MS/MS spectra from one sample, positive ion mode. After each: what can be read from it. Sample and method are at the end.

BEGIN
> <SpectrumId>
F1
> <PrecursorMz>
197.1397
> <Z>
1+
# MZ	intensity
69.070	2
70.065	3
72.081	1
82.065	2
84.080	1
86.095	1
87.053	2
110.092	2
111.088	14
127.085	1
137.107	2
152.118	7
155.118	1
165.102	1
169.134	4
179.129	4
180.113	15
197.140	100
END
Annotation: Ion formula C9H17N4O+; adduct and structure open. (p = 0.94). Elutes at 6.5 min.
Fragment ions: 69.070 = C5H9+; 70.065 = C4H8N+; 72.081 = C4H10N+; 82.065 = C5H8N+; 84.080 = C5H10N+; 86.095 = C5H12N+; 137.107 = C8H13N2+ (CH4N2O lost); 152.118 = C8H14N3+ (CH3NO lost); 155.118 = C8H15N2O+ (CH2N2 lost); 179.129 = C9H15N4+ (H2O lost); 180.113 = C9H14N3O+ (NH3 lost); 197.140 = C9H17N4O+ precursor

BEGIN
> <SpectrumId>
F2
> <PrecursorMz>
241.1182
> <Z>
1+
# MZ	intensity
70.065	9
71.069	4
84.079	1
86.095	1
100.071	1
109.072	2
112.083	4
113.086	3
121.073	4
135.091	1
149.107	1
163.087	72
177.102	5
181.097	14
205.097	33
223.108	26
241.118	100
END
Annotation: C11H17N2O4+; most likely C11H16N2O4 as [M+H]+. No structure assigned. (p = 0.91). Elutes at 6.6 min.
Fragment ions: 70.065 = C4H8N+; 163.087 = C9H11N2O+ (C2H6O3 lost); 177.102 = C10H13N2O+ (CH2O2 + H2O lost); 181.097 = C9H13N2O2+ (C2H4O2 lost); 205.097 = C11H13N2O2+ (2 H2O lost); 223.108 = C11H15N2O3+ (H2O lost); 241.118 = C11H17N2O4+ precursor

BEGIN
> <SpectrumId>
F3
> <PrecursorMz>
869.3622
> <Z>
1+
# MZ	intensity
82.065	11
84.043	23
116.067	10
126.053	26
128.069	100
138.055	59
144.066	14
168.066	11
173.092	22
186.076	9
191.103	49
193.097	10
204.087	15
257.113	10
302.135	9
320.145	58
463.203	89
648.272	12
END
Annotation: C34H57N6O20+; most likely C34H56N6O20 as [M+H]+. No structure assigned. Class: Saccharolipids. (p = 0.95). Elutes at 6.8 min.
Structure candidates for C34H56N6O20 [M+H]+, most likely first: 10% (NAG)(NAM)-Aem, CC(=O)NC1C(OC2C(CO)OC(O)C(NC(C)=O)C2OC(C)C(=O)NC(C)C(=O)NC(CCC(=O)NC(CCCC(N)C(=O)O)C(=O)O)C(=O)O)OC(CO)C(O)C1O; 3% CC(=O)NC1C(OC2C(CO)OC(O)C(NC(C)=O)C2OC(C)C(=O)NC(C)C(=O)NC(CCC(=O)O)C(=O)NC(CCCC(N)C(=O)O)C(=O)O)OC(CO)C(O)C1O; 87% other
Fragment ions: 82.065 = C5H8N+; 84.043 = C4H6NO+; 126.053 = C4H6N4O+•; 138.055 = C7H8NO2+; 144.066 = C6H10NO3+; 168.066 = C8H10NO3+; 173.092 = C7H13N2O3+; 193.097 = C10H13N2O2+

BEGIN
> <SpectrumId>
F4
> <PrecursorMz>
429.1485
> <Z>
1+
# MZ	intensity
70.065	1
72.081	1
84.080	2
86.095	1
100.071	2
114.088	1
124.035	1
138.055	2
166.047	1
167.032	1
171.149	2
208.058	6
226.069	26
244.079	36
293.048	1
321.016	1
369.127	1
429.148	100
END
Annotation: Ion formula C16H26N2NaO10+; adduct and structure open. (p = 0.99). Elutes at 6.8 min.
Fragment ions: 84.080 = C5H10N+; 138.055 = C7H8NO2+; 171.149 = C9H19N2O+; 208.058 = C8H11NNaO4+; 226.069 = C8H13NNaO5+; 244.079 = C8H15NNaO6+; 429.148 = C16H26N2NaO10+ precursor

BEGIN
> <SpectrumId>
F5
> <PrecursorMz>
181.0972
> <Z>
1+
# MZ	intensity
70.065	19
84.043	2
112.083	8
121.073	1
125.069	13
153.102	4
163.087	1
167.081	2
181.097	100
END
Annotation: Ion formula C9H13N2O2+; adduct and structure open. This ion alone may not settle the call. (p = 0.92). Elutes at 6.6 min.
Fragment ions: 70.065 = C4H8N+; 84.043 = C4H6NO+ (C5H7NO lost); 153.102 = C8H13N2O+ (CO lost); 163.087 = C9H11N2O+ (H2O lost); 167.081 = C8H11N2O2+ (CH2 lost); 181.097 = C9H13N2O2+ precursor

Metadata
Organism: Caenorhabditis elegans
Mass spectrometer: Q Exactive HF
Genotype: cest-33 mutant
Material: spent medium (exo-metabolome)
Method: positive ion mode
Dataset: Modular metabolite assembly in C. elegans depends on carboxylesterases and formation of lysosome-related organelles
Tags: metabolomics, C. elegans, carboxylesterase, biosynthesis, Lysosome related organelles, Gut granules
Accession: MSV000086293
